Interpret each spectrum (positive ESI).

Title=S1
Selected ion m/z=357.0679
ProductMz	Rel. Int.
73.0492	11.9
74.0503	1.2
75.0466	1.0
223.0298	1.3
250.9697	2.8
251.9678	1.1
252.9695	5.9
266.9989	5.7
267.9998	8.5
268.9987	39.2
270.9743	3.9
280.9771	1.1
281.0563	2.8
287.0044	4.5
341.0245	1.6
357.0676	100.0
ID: Unassigned. tR 3.0 min.

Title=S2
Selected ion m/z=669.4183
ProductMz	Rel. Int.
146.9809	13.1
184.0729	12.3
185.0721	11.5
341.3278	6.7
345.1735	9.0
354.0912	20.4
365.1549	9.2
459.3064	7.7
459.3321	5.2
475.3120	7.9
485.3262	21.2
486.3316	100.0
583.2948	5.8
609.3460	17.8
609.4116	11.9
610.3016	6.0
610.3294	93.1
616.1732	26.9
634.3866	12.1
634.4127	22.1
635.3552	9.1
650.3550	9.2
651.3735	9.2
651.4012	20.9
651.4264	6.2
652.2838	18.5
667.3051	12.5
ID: No confident match or formula. tR 1.9 min.

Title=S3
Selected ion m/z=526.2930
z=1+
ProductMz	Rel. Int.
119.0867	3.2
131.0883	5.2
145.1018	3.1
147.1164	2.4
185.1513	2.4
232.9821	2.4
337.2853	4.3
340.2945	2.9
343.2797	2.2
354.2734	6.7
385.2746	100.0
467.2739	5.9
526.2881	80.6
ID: LPE 22:6, C27H44NO7P, [M+H]+; lysophosphatidylethanolamine by its class-specific fragments. tR 1.3 min.
Peaks: 385.2746 C25H37O3+ (C2H8NO4P lost); 526.2881 C27H45NO7P+ precursor

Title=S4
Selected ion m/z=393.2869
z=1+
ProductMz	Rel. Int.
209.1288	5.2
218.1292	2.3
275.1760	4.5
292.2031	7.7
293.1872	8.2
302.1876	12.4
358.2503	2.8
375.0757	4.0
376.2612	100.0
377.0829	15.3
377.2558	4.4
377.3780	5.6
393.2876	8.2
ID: The ion is C21H37N4O3+. Likely class: Benzene and substituted derivatives. (p = 0.97). tR 0.6 min.
Peaks: 209.1288 C11H17N2O2+ (C10H20N2O lost); 275.1760 C16H23N2O2+ (C5H14N2O lost); 292.2031 C16H26N3O2+ (C5H11NO lost); 293.1872 C16H25N2O3+ (C5H12N2 lost); 302.1876 C19H26O3+•; 376.2612 C21H34N3O3+ (NH3 lost); 377.2558 C20H33N4O3+ (CH4 lost); 393.2876 C21H37N4O3+ precursor

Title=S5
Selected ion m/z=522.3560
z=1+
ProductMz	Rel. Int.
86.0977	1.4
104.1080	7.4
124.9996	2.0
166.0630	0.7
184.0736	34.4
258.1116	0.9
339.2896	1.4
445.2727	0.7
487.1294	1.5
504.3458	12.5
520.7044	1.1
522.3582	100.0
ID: Level 3: LPC 18:1 | C26H52NO7P | [M+H]+. tR 1.9 min.
Peaks: 104.1080 C5H14NO+; 124.9996 C2H6O4P+; 184.0736 C5H15NO4P+; 339.2896 C21H39O3+ (C5H14NO4P lost); 504.3458 C26H51NO6P+ (H2O lost); 522.3582 C26H53NO7P+ precursor

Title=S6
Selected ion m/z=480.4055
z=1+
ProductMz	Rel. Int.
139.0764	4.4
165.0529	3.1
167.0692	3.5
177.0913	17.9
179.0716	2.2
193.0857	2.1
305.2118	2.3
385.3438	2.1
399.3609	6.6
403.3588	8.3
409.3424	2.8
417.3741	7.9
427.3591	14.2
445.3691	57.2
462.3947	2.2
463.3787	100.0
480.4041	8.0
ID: The ion is C29H54NO4+. (p = 1.00). tR 3.5 min.
Peaks: 139.0764 C8H11O2+; 177.0913 C11H13O2+; 403.3588 C27H47O2+ (C2H7NO2 lost); 417.3741 C28H49O2+ (CH5NO2 lost); 427.3591 C29H47O2+ (2 H2O + NH3 lost); 445.3691 C29H49O3+ (H2O + NH3 lost); 463.3787 C29H51O4+ (NH3 lost); 480.4041 C29H54NO4+ precursor

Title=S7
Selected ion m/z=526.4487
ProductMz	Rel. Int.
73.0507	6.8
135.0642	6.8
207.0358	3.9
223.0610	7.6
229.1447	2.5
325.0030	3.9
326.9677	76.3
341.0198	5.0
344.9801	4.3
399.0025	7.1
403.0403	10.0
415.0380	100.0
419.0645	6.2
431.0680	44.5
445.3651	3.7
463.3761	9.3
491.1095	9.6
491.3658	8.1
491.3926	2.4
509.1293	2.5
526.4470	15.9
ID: Unknown. tR 3.5 min.

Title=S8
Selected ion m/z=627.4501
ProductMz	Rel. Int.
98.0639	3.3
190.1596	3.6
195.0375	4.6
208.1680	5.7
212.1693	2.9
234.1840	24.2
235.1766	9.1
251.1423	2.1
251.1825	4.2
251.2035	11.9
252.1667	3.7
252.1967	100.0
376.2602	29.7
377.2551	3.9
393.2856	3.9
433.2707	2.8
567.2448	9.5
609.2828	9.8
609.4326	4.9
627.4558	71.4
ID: No annotation. tR 0.7 min.

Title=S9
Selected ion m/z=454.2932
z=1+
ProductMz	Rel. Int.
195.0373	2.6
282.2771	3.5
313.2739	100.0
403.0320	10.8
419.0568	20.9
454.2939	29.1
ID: Level 3: LPE 16:0 | C21H44NO7P | [M+H]+. tR 1.7 min.
Peaks: 313.2739 C19H37O3+ (C2H8NO4P lost); 454.2939 C21H45NO7P+ precursor

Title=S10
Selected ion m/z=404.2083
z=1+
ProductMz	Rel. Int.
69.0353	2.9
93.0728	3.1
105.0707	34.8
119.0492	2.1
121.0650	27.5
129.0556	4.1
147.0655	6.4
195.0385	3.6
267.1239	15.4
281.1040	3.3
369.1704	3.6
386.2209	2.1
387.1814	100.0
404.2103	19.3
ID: Likely formula C22H26O6 ([M+NH4]+, ion C22H30NO6+). (p = 0.99). tR 0.6 min.
Possible structures for C22H26O6 [M+NH4]+ (probability): Cc1ccc(C2OC3COC(c4ccc(C)cc4)OC3C(C(O)CO)O2)cc1, p=0.47; Cc1cccc(C2OC3COC(c4cccc(C)c4)OC3C(C(O)CO)O2)c1, p=0.06; Cc1ccccc1C1OC2COC(c3ccccc3C)OC2C(C(O)CO)O1, p=0.05; Cc1ccc(C2OCC(C3OC(c4ccc(C)cc4)OC3C(O)CO)O2)cc1, p=0.04; none of these, p=0.38
Peaks: 105.0707 C8H9+; 121.0650 C8H9O+; 129.0556 C6H9O3+; 147.0655 C6H11O4+; 267.1239 C14H19O5+ (C8H11NO lost); 387.1814 C22H27O6+ (NH3 lost); 404.2103 C22H30NO6+ precursor

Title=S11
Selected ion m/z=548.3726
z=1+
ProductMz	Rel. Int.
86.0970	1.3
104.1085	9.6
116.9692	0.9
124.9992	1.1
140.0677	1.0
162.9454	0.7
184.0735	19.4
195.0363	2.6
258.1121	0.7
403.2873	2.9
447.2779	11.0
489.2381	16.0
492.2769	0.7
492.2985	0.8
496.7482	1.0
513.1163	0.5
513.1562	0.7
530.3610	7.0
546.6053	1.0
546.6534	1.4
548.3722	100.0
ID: [M+H]+ of LPC 20:2, C28H54NO7P (rule-based lipid annotation). tR 2.0 min.
Peaks: 86.0970 C5H12N+; 124.9992 C2H6O4P+; 184.0735 C5H15NO4P+; 403.2873 C25H39O4+ (C3H16NO3P lost); 530.3610 C28H53NO6P+ (H2O lost); 548.3722 C28H55NO7P+ precursor

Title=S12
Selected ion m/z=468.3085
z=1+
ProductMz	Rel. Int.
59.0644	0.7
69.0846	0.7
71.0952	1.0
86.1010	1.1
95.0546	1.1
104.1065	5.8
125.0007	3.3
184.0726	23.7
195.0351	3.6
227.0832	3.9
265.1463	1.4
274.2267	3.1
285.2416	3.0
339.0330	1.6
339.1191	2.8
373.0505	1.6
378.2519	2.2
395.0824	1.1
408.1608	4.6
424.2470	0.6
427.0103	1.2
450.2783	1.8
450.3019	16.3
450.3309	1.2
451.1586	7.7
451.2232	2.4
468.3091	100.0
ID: LPC 14:0, C22H46NO7P, [M+H]+; lysophosphatidylcholine by its class-specific fragments. tR 1.2 min.
Peaks: 104.1065 C5H14NO+; 125.0007 C2H6O4P+; 184.0726 C9H12O4+•; 227.0832 C11H16O3P+; 285.2416 C17H33O3+ (C5H14NO4P lost); 468.3091 C22H47NO7P+ precursor

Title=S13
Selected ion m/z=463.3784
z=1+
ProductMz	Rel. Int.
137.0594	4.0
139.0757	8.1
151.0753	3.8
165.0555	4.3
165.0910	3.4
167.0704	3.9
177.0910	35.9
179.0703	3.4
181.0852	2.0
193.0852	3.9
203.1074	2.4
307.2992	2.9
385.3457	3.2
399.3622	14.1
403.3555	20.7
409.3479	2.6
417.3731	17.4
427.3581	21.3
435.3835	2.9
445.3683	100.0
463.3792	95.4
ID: Likely formula C29H50O4 ([M+H]+, ion C29H51O4+). (p = 0.87). tR 3.4 min.
Possible structures for C29H50O4 [M+H]+ (probability): CC1=C(C)C(=O)C2(CCC(C)(O)CCCC(C)CCCC(C)CCCC(C)C)OC2(C)C1=O, p=0.12; Alpha-Tocospiro A, CC(=O)C1(O)C(C)=C(C)C(=O)C12CCC(C)(CCCC(C)CCCC(C)CCCC(C)C)O2, p=0.11; CC1=C(CCC(C)(O)CCCC(C)CCCC(C)CCCC(C)C)C(=O)C2(C)OC2(C)C1=O, p=0.11; CC(=O)C12OC(C)(CCCC(C)CCCC(C)CCCC(C)C)CCC1(O)C(=O)C(C)=C2C, p=0.05; CC1=C2CCC(C)(CCCC(C)CCCC(C)CCCC(C)C)OC23OC3(C)C(C)(O)C1=O, p=0.03; none of these, p=0.58
Peaks: 137.0594 C8H9O2+; 139.0757 C8H11O2+; 165.0555 C9H9O3+; 177.0910 C11H13O2+; 399.3622 C28H47O+ (CH2O2 + H2O lost); 417.3731 C28H49O2+ (CH2O2 lost); 427.3581 C29H47O2+ (2 H2O lost); 445.3683 C29H49O3+ (H2O lost); 463.3792 C29H51O4+ precursor

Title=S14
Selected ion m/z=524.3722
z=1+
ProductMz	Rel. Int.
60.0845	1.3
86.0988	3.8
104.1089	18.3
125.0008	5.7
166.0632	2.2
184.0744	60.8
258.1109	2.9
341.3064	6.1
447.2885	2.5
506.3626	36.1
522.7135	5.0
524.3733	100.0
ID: C26H54NO7P, seen as [M+H]+: LPC 18:0. Class: lysophosphatidylcholine. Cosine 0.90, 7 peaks. tR 2.5 min.
Peaks: 125.0008 C2H6O4P+; 166.0632 C5H13NO3P+; 184.0744 C5H15NO4P+; 258.1109 C8H21NO6P+; 341.3064 C21H41O3+ (C5H14NO4P lost); 447.2885 C23H44O6P+ (C3H11NO lost); 506.3626 C26H53NO6P+ (H2O lost); 524.3733 C26H55NO7P+ precursor

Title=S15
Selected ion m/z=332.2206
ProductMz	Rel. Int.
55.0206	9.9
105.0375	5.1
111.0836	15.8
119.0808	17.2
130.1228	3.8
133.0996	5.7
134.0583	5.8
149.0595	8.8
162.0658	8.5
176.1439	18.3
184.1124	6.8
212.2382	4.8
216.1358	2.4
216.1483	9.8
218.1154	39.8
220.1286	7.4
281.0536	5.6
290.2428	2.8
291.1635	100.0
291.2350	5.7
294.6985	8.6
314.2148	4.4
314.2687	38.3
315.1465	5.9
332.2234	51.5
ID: No annotation. tR 1.4 min.

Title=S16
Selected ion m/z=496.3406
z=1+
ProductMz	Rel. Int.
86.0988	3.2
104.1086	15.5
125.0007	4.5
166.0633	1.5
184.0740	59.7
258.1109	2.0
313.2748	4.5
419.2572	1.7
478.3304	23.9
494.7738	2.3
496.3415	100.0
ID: [M+H]+ of LPC 16:0, C24H50NO7P (rule-based lipid annotation). tR 1.7 min.
Peaks: 125.0007 C2H6O4P+; 184.0740 C5H15NO4P+; 313.2748 C19H37O3+ (C5H14NO4P lost); 478.3304 C24H49NO6P+ (H2O lost); 496.3415 C24H51NO7P+ precursor

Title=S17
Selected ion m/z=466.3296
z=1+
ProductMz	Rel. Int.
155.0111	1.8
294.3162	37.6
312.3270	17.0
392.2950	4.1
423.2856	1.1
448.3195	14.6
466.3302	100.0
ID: Likely formula C23H48NO6P ([M+H]+, ion C23H49NO6P+). Likely class: Glycerophospholipids. (p = 0.98). tR 2.9 min.
Peaks: 155.0111 C3H8O5P+; 294.3162 C20H40N+ (C3H9O6P lost); 312.3270 C20H42NO+ (C3H7O5P lost); 392.2950 C20H43NO4P+ (C3H6O2 lost); 448.3195 C23H47NO5P+ (H2O lost); 466.3302 C23H49NO6P+ precursor

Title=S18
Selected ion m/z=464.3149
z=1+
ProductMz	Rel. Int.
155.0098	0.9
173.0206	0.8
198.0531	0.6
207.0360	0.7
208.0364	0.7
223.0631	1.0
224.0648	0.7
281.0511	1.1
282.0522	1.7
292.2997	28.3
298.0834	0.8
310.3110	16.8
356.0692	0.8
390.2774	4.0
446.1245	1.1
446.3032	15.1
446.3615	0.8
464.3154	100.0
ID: [M+H]+ of LPE O-18:2, C23H46NO6P. (p = 0.93). tR 2.2 min.
Peaks: 292.2997 C20H38N+ (C3H9O6P lost); 310.3110 C20H40NO+ (C3H7O5P lost); 390.2774 C20H41NO4P+ (C3H6O2 lost); 446.3032 C23H45NO5P+ (H2O lost); 464.3154 C23H47NO6P+ precursor

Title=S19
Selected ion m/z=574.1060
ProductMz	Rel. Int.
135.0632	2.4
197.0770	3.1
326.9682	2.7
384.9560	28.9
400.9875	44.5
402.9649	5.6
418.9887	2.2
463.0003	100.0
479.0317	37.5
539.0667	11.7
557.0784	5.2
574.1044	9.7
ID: Unknown. tR 2.8 min.

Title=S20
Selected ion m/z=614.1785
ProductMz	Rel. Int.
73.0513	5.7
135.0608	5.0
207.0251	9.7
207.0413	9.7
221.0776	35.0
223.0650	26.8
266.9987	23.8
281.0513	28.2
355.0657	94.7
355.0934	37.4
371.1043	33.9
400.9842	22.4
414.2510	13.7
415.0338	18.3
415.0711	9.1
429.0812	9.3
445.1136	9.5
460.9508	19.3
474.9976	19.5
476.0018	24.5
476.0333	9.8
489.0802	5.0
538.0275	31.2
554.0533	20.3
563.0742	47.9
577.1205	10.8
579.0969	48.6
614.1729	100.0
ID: Not annotated. tR 3.8 min.

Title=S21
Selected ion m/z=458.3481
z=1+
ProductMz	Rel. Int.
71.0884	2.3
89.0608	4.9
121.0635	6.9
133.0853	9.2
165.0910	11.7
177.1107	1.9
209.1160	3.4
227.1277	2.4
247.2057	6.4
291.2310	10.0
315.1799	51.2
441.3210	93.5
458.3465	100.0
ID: Likely formula C25H44O6 ([M+NH4]+, ion C25H48NO6+). Likely class: Benzene and substituted derivatives. (p = 0.99). tR 1.6 min.
Possible structures for C25H44O6 [M+NH4]+ (probability): CCCCCCC(C)(C)c1ccc(OCCOCCOCCOCCOCCO)cc1, p=0.50; CCCCCCCCCc1ccc(OCCOCCOCCOCCOCCO)cc1, p=0.06; CCC(C)CCC(CC)c1ccc(OCCOCCOCCOCCOCCO)cc1, p=0.04; CCCCCC(C)(CC)c1ccc(OCCOCCOCCOCCOCCO)cc1, p=0.04; none of these, p=0.36
Peaks: 165.0910 C10H13O2+; 247.2057 C17H27O+; 315.1799 C16H27O6+ (C9H21N lost); 441.3210 C25H45O6+ (NH3 lost); 458.3465 C25H48NO6+ precursor

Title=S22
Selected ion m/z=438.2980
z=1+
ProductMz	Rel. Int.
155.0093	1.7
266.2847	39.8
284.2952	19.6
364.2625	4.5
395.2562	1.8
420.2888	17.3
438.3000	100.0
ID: C21H44NO6P, seen as [M+H]+: LPE O-16:1. Compound class: ether lysophosphatidylethanolamine. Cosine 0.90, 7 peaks. tR 2.1 min.
Peaks: 266.2847 C18H36N+ (C3H9O6P lost); 284.2952 C18H38NO+ (C3H7O5P lost); 364.2625 C18H39NO4P+ (C3H6O2 lost); 420.2888 C21H43NO5P+ (H2O lost); 438.3000 C21H45NO6P+ precursor

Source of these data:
Organism listed for the study: Homo sapiens/Rattus norvegicus
Method: QTOF positive mode
Project: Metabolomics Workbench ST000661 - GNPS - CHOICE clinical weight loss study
